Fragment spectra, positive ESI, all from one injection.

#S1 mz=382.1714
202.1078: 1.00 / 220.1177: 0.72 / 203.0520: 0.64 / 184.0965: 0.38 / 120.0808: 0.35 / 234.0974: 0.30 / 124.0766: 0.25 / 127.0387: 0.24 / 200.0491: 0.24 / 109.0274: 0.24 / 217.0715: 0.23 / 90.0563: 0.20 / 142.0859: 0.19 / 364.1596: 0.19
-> Ion C15H28NO10+, likely [M+H]+ of C15H27NO10; structure open. It comes off at 0.5 min.
Peaks: 364.1596 C15H26NO9+ loss of H2O | 234.0974 C9H16NO6+ | 220.1177 C9H18NO5+ | 217.0715 C9H13O6+ | 202.1078 C9H16NO4+ | 184.0965 C9H14NO3+ | 142.0859 C7H12NO2+ | 127.0387 C6H7O3+ | 124.0766 C7H10NO+ | 120.0808 C8H10N+

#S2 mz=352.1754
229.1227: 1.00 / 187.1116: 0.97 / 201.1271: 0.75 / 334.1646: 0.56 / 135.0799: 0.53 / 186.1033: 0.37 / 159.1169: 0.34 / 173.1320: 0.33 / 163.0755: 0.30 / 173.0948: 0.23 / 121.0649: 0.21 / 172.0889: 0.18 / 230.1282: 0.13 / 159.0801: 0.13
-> Ion C18H26NO6+, likely [M+H]+ of C18H25NO6; structure open. It comes off at 3.8 min.
Peaks: 334.1646 C18H24NO5+ loss of H2O | 229.1227 C15H17O2+ | 201.1271 C14H17O+ | 187.1116 C13H15O+ | 186.1033 C13H14O+• | 173.1320 C13H17+ | 172.0889 C12H12O+• | 163.0755 C10H11O2+ | 159.1169 C12H15+ | 159.0801 C11H11O+ | 135.0799 C9H11O+ | 121.0649 C8H9O+
Structure candidates for C18H25NO6 [M+H]+, most likely first: CC(C=CC1(O)C(C)=CC(=O)CC1(C)C)=CC(=O)NC(CO)C(=O)O, p=0.40 | none of these, p=0.60

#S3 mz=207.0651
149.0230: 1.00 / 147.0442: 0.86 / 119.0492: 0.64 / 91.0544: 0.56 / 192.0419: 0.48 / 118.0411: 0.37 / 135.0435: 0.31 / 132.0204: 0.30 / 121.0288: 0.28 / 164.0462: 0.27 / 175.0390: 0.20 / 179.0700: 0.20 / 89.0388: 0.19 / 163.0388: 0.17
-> Ion formula C11H11O4+; adduct and structure open. It comes off at 3.1 min.
Peaks: 192.0419 C10H8O4+• | 179.0700 C10H11O3+ loss of CO | 175.0390 C10H7O3+ loss of CH4O | 164.0462 C9H8O3+• | 163.0388 C9H7O3+ loss of C2H4O | 149.0230 C8H5O3+ loss of C3H6O | 147.0442 C9H7O2+ loss of C2H4O2 | 135.0435 C8H7O2+ loss of C3H4O2 | 121.0288 C7H5O2+ loss of C4H6O2 | 119.0492 C8H7O+ loss of C3H4O3 | 118.0411 C8H6O+• | 91.0544 C7H7+ | 89.0388 C7H5+

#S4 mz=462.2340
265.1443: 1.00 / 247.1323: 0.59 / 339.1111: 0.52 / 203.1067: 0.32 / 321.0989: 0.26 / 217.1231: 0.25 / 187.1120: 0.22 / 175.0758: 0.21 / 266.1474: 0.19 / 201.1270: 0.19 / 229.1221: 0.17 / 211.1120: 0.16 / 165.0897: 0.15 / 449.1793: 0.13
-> Ion C21H36NO10+, likely [M+NH4]+ of C21H32O10; structure open. It comes off at 2.0 min.
Peaks: 265.1443 C15H21O4+ | 247.1323 C15H19O3+ | 229.1221 C15H17O2+ | 217.1231 C14H17O2+ | 211.1120 C15H15O+ | 203.1067 C13H15O2+ | 201.1270 C14H17O+ | 187.1120 C13H15O+ | 175.0758 C11H11O2+

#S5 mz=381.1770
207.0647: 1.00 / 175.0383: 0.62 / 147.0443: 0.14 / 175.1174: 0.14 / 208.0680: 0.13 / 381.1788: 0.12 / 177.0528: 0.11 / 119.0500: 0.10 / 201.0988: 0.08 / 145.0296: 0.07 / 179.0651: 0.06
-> Ion C17H25N4O6+, likely [M+H]+ of C17H24N4O6; structure open. It comes off at 3.0 min.
Peaks: 381.1788 precursor | 207.0647 C11H11O4+ | 201.0988 C7H13N4O3+ | 177.0528 C8H7N3O2+• | 175.0383 C10H7O3+ | 147.0443 C9H7O2+ | 119.0500 C8H7O+
Structure candidates for C17H24N4O6 [M+H]+, most likely first: COc1cc(C=CC(=O)NC(CCCNC(=N)N)C(=O)O)cc(OC)c1O (in silico), p=0.13 | none of these, p=0.87

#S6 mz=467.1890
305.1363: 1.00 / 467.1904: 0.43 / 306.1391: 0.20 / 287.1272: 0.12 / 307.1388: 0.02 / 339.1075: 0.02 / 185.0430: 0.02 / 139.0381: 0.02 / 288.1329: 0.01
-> Ion C21H32NaO10+, likely [M+Na]+ of C21H32O10; structure open. It comes off at 1.5 min.
Peaks: 467.1904 precursor | 305.1363 C15H22NaO5+

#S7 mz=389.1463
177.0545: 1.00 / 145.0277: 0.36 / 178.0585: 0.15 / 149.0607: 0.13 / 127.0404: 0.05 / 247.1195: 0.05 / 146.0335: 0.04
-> No confident match or formula. It comes off at 1.7 min.

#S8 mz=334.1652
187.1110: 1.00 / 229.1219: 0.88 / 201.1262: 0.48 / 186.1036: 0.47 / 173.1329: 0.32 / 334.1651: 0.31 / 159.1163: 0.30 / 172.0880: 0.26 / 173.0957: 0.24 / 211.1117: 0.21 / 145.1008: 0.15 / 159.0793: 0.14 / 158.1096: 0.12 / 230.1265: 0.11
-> Ion formula C18H24NO5+; adduct and structure open. It comes off at 3.8 min.
Peaks: 334.1651 precursor | 229.1219 C15H17O2+ | 211.1117 C15H15O+ | 187.1110 C13H15O+ | 186.1036 C13H14O+• | 173.1329 C13H17+ | 173.0957 C12H13O+ | 172.0880 C12H12O+• | 159.1163 C12H15+ | 158.1096 C12H14+• | 145.1008 C11H13+

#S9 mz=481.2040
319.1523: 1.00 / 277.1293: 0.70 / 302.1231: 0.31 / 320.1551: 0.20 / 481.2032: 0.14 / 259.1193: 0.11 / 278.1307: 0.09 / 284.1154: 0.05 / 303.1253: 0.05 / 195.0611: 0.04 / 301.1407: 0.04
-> Unassigned. It comes off at 1.0 min.

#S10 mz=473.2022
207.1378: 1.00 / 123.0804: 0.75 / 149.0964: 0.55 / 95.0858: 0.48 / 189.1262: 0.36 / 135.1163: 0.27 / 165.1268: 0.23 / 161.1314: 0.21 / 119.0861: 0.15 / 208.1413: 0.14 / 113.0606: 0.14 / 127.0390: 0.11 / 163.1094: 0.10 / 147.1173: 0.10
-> Ion C22H33O11+, likely [M+H]+ of C22H32O11; structure open. It comes off at 3.7 min.
Peaks: 207.1378 C13H19O2+ | 165.1268 C11H17O+ | 149.0964 C10H13O+ | 147.1173 C11H15+ | 135.1163 C10H15+ | 127.0390 C6H7O3+ | 123.0804 C8H11O+ | 119.0861 C9H11+ | 113.0606 C6H9O2+ | 95.0858 C7H11+

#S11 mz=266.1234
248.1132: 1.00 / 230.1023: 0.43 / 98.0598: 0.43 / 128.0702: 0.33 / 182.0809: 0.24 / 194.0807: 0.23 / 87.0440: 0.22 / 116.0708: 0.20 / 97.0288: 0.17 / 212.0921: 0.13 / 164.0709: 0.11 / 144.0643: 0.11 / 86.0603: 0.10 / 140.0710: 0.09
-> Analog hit: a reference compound | O=CC(NCC(O)C(O)CO)C(O)C(O)C(O)CO | [M+H]+ | delta -18.0106 | -H2O. 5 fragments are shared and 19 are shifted. That gives C10H20NO7+. The link is tentative. It comes off at 0.3 min.
Peaks: 248.1132 C10H18NO6+ loss of H2O | 230.1023 C10H16NO5+ loss of 2 H2O | 212.0921 C10H14NO4+ loss of 3 H2O | 194.0807 C10H12NO3+ loss of H8O4 | 182.0809 C9H12NO3+ loss of CH8O4 | 164.0709 C9H10NO2+ | 140.0710 C7H10NO2+ | 128.0702 C6H10NO2+ | 116.0708 C5H10NO2+ | 98.0598 C5H8NO+ | 97.0288 C5H5O2+ | 87.0440 C4H7O2+ | 86.0603 C4H8NO+

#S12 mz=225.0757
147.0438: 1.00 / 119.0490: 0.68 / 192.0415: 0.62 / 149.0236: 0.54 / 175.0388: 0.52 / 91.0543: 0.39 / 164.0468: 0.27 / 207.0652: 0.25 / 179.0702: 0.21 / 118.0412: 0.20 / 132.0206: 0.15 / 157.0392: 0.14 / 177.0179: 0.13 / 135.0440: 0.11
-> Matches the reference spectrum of Sinapic acid. Formula C11H12O5, ion [M+H]+, structure COc1cc(C=CC(=O)O)cc(OC)c1O. Regioisomers cannot be ruled out by MS2. It comes off at 3.1 min.
Peaks: 207.0652 C11H11O4+ loss of H2O | 192.0415 C10H8O4+• | 179.0702 C10H11O3+ loss of CH2O2 | 177.0179 C9H5O4+ loss of C2H8O | 175.0388 C10H7O3+ loss of CH6O2 | 164.0468 C9H8O3+• | 149.0236 C8H5O3+ loss of C3H8O2 | 147.0438 C9H7O2+ coumaroyl acylium | 135.0440 C8H7O2+ loss of C3H6O3 | 119.0490 C8H7O+ | 118.0412 C8H6O+• | 91.0543 C7H7+ benzyl/tropylium

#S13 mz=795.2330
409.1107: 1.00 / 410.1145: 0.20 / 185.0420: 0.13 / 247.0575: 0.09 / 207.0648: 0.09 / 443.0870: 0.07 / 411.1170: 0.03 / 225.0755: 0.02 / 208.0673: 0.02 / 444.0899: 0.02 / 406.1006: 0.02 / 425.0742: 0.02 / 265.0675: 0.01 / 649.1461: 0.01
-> Ion formula C34H44NaO20+; adduct and structure open. It comes off at 3.1 min.
Peaks: 443.0870 C11H23O18+ | 409.1107 C17H22NaO10+ | 247.0575 C11H12NaO5+ | 207.0648 C11H11O4+ | 185.0420 C6H10NaO5+

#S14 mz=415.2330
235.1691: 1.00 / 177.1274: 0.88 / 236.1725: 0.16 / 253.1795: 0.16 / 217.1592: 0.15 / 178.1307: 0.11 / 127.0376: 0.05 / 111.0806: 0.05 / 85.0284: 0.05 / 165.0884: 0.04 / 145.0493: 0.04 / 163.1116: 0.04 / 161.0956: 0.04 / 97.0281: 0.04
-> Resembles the [M+H-H2O]+ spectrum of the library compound (CC(=O)CCC1=C(C)C(OC2OC(CO)C(O)C(O)C2O)C(O)CC1(C)C, m/z 371.2064); the precursor differs by +C2H4O. (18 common, 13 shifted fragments) That gives C21H35O8+. Treat the relationship as a lead only. It comes off at 3.7 min.
Peaks: 253.1795 C15H25O3+ | 235.1691 C15H23O2+ | 217.1592 C15H21O+ | 177.1274 C12H17O+ | 163.1116 C11H15O+ | 161.0956 C11H13O+ | 145.0493 C6H9O4+ | 111.0806 C7H11O+ | 97.0281 C5H5O2+ | 85.0284 C4H5O2+

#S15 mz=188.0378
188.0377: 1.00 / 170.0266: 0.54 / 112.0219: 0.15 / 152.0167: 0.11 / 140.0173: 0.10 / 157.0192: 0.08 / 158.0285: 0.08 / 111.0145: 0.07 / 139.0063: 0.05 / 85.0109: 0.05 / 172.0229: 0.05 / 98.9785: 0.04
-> Ion C7H10NO3S+, likely [M+H]+ of C7H9NO3S; structure open. It comes off at 0.5 min.
Peaks: 188.0377 precursor | 170.0266 C7H8NO2S+ loss of H2O | 157.0192 C6H7NO2S+• | 152.0167 C7H6NOS+ loss of 2 H2O | 140.0173 C6H6NOS+ loss of CH4O2 | 112.0219 C5H6NS+ loss of C2H4O3 | 111.0145 C5H5NS+• | 85.0109 C4H5S+
Structure candidates for C7H9NO3S [M+H]+, most likely first: 5-(2-hydroxyethyl)-4-methyl-1,3-thiazole-2-carboxylic acid, Cc1nc(C(=O)O)sc1CCO, p=0.18 | Nc1sc(CCO)cc1C(=O)O (in silico), p=0.03 | none of these, p=0.79

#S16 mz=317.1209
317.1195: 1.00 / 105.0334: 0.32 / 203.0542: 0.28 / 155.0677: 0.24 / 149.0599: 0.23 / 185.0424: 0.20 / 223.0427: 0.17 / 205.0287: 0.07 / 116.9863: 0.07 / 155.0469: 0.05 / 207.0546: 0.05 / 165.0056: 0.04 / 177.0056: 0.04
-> Ion C12H22NaO8+, likely [M+Na]+ of C12H22O8; structure open. It comes off at 1.8 min.
Peaks: 317.1195 precursor | 223.0427 C5H12NaO8+ loss of C7H10 | 203.0542 C8H11O6+ | 185.0424 C6H10NaO5+ | 155.0677 C6H12NaO3+ | 149.0599 C9H9O2+ | 105.0334 C7H5O+

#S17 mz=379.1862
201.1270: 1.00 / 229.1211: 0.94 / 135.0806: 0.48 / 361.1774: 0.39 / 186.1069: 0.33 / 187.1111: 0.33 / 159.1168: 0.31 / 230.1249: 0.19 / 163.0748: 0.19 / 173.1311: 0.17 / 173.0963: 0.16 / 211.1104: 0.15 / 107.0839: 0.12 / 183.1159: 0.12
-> Ion C19H27N2O6+, likely [M+H]+ of C19H26N2O6; structure open. It comes off at 3.7 min.
Peaks: 201.1270 C14H17O+ | 187.1111 C13H15O+ | 183.1159 C14H15+ | 173.0963 C12H13O+ | 163.0748 C10H11O2+ | 159.1168 C12H15+ | 135.0806 C9H11O+
Structure candidates for C19H26N2O6 [M+H]+, most likely first: CC(C=CC1(O)C(C)=CC(=O)CC1(C)C)=CC(=O)NC(CC(N)=O)C(=O)O, p=0.41 | none of these, p=0.59

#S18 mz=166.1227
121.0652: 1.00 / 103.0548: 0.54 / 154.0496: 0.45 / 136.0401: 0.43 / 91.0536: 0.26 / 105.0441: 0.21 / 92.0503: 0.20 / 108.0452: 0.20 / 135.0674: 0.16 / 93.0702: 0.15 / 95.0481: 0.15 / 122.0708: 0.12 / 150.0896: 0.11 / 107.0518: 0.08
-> Ion formula C10H16NO+; adduct and structure open. It comes off at 0.4 min.
Peaks: 121.0652 C8H9O+ loss of C2H7N | 108.0452 C6H6NO+ loss of C4H10 | 103.0548 C8H7+ loss of C2H9NO | 93.0702 C7H9+ loss of C3H7NO | 92.0503 C6H6N+ loss of C4H10O | 91.0536 C7H7+ loss of C3H9NO

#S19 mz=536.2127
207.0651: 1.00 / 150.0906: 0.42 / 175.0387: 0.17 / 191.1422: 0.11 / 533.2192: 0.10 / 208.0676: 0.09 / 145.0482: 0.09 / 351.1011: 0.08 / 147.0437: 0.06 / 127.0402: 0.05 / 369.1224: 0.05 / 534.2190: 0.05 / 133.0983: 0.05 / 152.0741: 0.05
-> Ion formula C26H34NO11+; adduct and structure open. It comes off at 3.5 min.
Peaks: 207.0651 C11H11O4+ | 191.1422 C13H19O+ | 175.0387 C10H7O3+ | 150.0906 C9H12NO+ | 147.0437 C9H7O2+

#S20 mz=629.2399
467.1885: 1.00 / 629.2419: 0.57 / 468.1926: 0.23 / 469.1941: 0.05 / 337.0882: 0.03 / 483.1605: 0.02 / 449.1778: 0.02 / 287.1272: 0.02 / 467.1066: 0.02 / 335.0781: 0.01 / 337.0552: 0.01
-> Ion C27H42NaO15+, likely [M+Na]+ of C27H42O15; structure open. It comes off at 0.8 min.
Peaks: 629.2419 precursor | 467.1885 C21H32NaO10+

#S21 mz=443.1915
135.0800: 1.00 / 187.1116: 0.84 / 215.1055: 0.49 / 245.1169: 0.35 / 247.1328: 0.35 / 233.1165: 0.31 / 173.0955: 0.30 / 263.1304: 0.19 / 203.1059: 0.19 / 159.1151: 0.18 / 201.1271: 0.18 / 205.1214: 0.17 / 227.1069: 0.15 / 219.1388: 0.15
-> Ion C21H31O10+, likely [M+H]+ of C21H30O10; structure open. It comes off at 3.7 min.
Peaks: 247.1328 C15H19O3+ | 245.1169 C15H17O3+ | 233.1165 C14H17O3+ | 227.1069 C15H15O2+ | 219.1388 C14H19O2+ | 205.1214 C13H17O2+ | 203.1059 C13H15O2+ | 201.1271 C14H17O+ | 187.1116 C13H15O+ | 173.0955 C12H13O+ | 135.0800 C9H11O+
Structure candidates for C21H30O10 [M+H]+, most likely first: CC(C=CC1(O)C(C)=CC(=O)CC1(C)COC1OC(CO)C(O)C(O)C1O)=CC(=O)O, p=0.08 | CC(C=CC1(O)C(COC2OC(CO)C(O)C(O)C2O)=CC(=O)CC1(C)C)=CC(=O)O, p=0.05 | none of these, p=0.87

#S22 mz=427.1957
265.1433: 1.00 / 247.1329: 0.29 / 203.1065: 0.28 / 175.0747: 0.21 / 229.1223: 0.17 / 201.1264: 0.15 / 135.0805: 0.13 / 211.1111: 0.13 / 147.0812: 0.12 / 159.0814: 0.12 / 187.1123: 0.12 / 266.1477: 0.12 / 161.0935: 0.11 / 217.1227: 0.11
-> Ion C21H31O9+, likely [M+H]+ of C21H30O9; structure open. It comes off at 1.9 min.
Peaks: 265.1433 C15H21O4+ | 247.1329 C15H19O3+ | 229.1223 C15H17O2+ | 217.1227 C14H17O2+ | 211.1111 C15H15O+ | 203.1065 C13H15O2+ | 187.1123 C13H15O+ | 175.0747 C11H11O2+ | 159.0814 C11H11O+ | 147.0812 C10H11O+ | 135.0805 C9H11O+

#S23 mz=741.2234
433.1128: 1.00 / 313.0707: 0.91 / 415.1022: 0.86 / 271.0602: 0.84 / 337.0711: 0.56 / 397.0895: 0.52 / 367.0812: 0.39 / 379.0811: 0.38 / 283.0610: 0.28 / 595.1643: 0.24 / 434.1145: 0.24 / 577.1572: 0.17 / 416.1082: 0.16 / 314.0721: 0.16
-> Ion C33H41O19+, likely [M+H]+ of C33H40O19; structure open. It comes off at 3.5 min.
Peaks: 595.1643 C27H31O15+ | 577.1572 C27H29O14+ | 433.1128 C21H21O10+ | 415.1022 C21H19O9+ | 379.0811 C21H15O7+ | 367.0812 C20H15O7+ | 337.0711 C19H13O6+ | 313.0707 C17H13O6+ | 283.0610 C16H11O5+ | 271.0602 C15H11O5+

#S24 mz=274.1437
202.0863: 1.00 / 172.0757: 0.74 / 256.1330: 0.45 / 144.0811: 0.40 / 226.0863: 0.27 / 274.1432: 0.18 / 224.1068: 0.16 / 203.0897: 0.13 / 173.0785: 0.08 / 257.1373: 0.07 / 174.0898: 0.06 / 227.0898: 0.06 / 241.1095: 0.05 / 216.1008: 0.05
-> Ion C16H20NO3+, likely [M+H]+ of C16H19NO3; structure open. It comes off at 3.3 min.
Peaks: 274.1432 precursor | 256.1330 C16H18NO2+ loss of H2O | 226.0863 C14H12NO2+ loss of C2H8O | 224.1068 C15H14NO+ loss of CH6O2 | 202.0863 C12H12NO2+ loss of C4H8O | 172.0757 C11H10NO+ | 144.0811 C10H10N+
Structure candidates, most likely first: COc1c(CC2OC2(C)C)c(=O)n(C)c2ccccc12 as [M+H]+, p=0.14 | Edulinine, COc1c(CC(O)C(C)(C)O)c(=O)n(C)c2ccccc12 as [M+H-H2O]+, p=0.11 | Orijanone, COc1c(CC(=O)C(C)C)c(=O)n(C)c2ccccc12 as [M+H]+, p=0.11 | COc1c2c(nc3c(C)cccc13)OC(C(C)(C)O)C2 as [M+H]+ (in silico), p=0.06 | none of these, p=0.58

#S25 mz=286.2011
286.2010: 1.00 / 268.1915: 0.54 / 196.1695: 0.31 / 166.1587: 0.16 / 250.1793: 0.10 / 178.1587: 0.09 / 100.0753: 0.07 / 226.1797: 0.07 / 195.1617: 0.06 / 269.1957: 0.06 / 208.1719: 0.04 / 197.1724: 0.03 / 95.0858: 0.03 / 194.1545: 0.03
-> Ion formula C15H28NO4+; adduct and structure open. It comes off at 3.4 min.
Peaks: 286.2010 precursor | 268.1915 C15H26NO3+ loss of H2O | 250.1793 C15H24NO2+ loss of 2 H2O | 226.1797 C13H24NO2+ loss of C2H4O2 | 196.1695 C12H22NO+ loss of C3H6O3 | 194.1545 C12H20NO+ loss of C3H8O3 | 178.1587 C12H20N+ | 166.1587 C11H20N+ | 100.0753 C5H10NO+ | 95.0858 C7H11+

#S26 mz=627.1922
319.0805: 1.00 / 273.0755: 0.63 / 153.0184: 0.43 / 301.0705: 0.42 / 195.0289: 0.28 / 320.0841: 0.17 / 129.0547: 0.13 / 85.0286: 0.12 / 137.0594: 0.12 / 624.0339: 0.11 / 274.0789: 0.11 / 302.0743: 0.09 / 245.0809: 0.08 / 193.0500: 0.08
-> Ion C28H35O16+, likely [M+H]+ of C28H34O16; structure open. It comes off at 3.4 min.
Peaks: 319.0805 C16H15O7+ | 301.0705 C16H13O6+ | 273.0755 C15H13O5+ | 245.0809 C14H13O4+ | 195.0289 C9H7O5+ | 193.0500 C10H9O4+ | 153.0184 C7H5O4+ | 137.0594 C8H9O2+ | 129.0547 C6H9O3+ | 85.0286 C4H5O2+
Structure candidates for C28H34O16 [M+H]+, most likely first: COc1ccc(C2Oc3cc(OC4OC(CO)C(O)C(O)C4OC4OC(C)C(O)C(O)C4O)cc(O)c3C(=O)C2O)cc1O, p=0.07 | COc1cc(C2Oc3cc(O)cc(O)c3C(=O)C2OC2OC(COC3OC(C)C(O)C(O)C3O)C(O)C(O)C2O)ccc1O, p=0.04 | none of these, p=0.89

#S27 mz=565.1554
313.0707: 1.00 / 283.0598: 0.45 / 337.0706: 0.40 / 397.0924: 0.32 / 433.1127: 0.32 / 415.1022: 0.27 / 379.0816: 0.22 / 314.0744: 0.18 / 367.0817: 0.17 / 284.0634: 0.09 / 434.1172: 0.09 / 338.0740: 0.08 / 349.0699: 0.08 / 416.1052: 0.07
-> Ion C26H29O14+, likely [M+H]+ of C26H28O14; structure open. It comes off at 3.7 min.
Peaks: 433.1127 C21H21O10+ | 415.1022 C21H19O9+ | 397.0924 C21H17O8+ | 367.0817 C20H15O7+ | 337.0706 C19H13O6+ | 313.0707 C17H13O6+ | 283.0598 C16H11O5+
Structure candidates for C26H28O14 [M+H]+, most likely first: O=c1cc(-c2ccc(O)cc2)oc2c(C3OC(CO)C(O)C(O)C3OC3OCC(O)C(O)C3O)c(O)cc(O)c12, p=0.34 | Isovitexin 2''-O-arabinoside, O=c1cc(-c2ccc(O)cc2)oc2cc(O)c(C3OC(CO)C(O)C(O)C3OC3OCC(O)C(O)C3O)c(O)c12, p=0.13 | none of these, p=0.53

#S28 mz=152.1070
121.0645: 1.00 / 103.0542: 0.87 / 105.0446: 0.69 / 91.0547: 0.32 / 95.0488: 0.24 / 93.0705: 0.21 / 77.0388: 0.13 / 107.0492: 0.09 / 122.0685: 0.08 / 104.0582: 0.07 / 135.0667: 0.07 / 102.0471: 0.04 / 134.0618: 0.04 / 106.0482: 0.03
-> N-Methyltyramine, C9H13NO, [M+H]+, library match (level 2). SMILES c1cc(CCNC)ccc1O. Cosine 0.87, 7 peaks. It comes off at 0.4 min.
Peaks: 121.0645 C8H9O+ loss of CH5N | 103.0542 C8H7+ loss of CH7NO | 95.0488 C6H7O+ loss of C3H7N | 93.0705 C7H9+ loss of C2H5NO | 91.0547 C7H7+ benzyl/tropylium | 77.0388 C6H5+ phenyl

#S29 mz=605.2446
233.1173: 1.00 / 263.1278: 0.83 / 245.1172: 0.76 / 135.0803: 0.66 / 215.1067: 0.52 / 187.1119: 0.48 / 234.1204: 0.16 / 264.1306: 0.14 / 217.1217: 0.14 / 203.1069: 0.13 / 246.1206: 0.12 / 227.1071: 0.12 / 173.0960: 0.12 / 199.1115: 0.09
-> Ion formula C27H41O15+; adduct and structure open. It comes off at 3.3 min.
Peaks: 263.1278 C15H19O4+ | 245.1172 C15H17O3+ | 233.1173 C14H17O3+ | 227.1071 C15H15O2+ | 217.1217 C14H17O2+ | 215.1067 C14H15O2+ | 203.1069 C13H15O2+ | 199.1115 C14H15O+ | 187.1119 C13H15O+ | 173.0960 C12H13O+ | 135.0803 C9H11O+

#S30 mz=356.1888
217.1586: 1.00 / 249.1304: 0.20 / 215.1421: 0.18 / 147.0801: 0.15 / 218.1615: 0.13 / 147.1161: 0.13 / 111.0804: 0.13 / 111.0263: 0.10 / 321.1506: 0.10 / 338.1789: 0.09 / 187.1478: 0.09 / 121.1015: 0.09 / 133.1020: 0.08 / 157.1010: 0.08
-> Ion formula C18H30NO4S+; adduct and structure open. It comes off at 3.6 min.
Peaks: 338.1789 C18H28NO3S+ loss of H2O | 249.1304 C15H21OS+ | 217.1586 C15H21O+ | 215.1421 C15H19O+ | 187.1478 C14H19+ | 157.1010 C12H13+ | 147.1161 C11H15+ | 147.0801 C10H11O+ | 133.1020 C10H13+ | 121.1015 C9H13+ | 111.0804 C7H11O+ | 111.0263 C6H7S+

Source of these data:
Source given for the study: food metagenome
MS platform: maXis
Material: Grapefruit_raw
Setting: solid material, frozen
Extract: ethanol-water (19:1)
Food category: food_source_plant
Method: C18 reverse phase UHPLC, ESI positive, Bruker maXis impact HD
Data set: GFOP - Food - Beverage - Data set 1
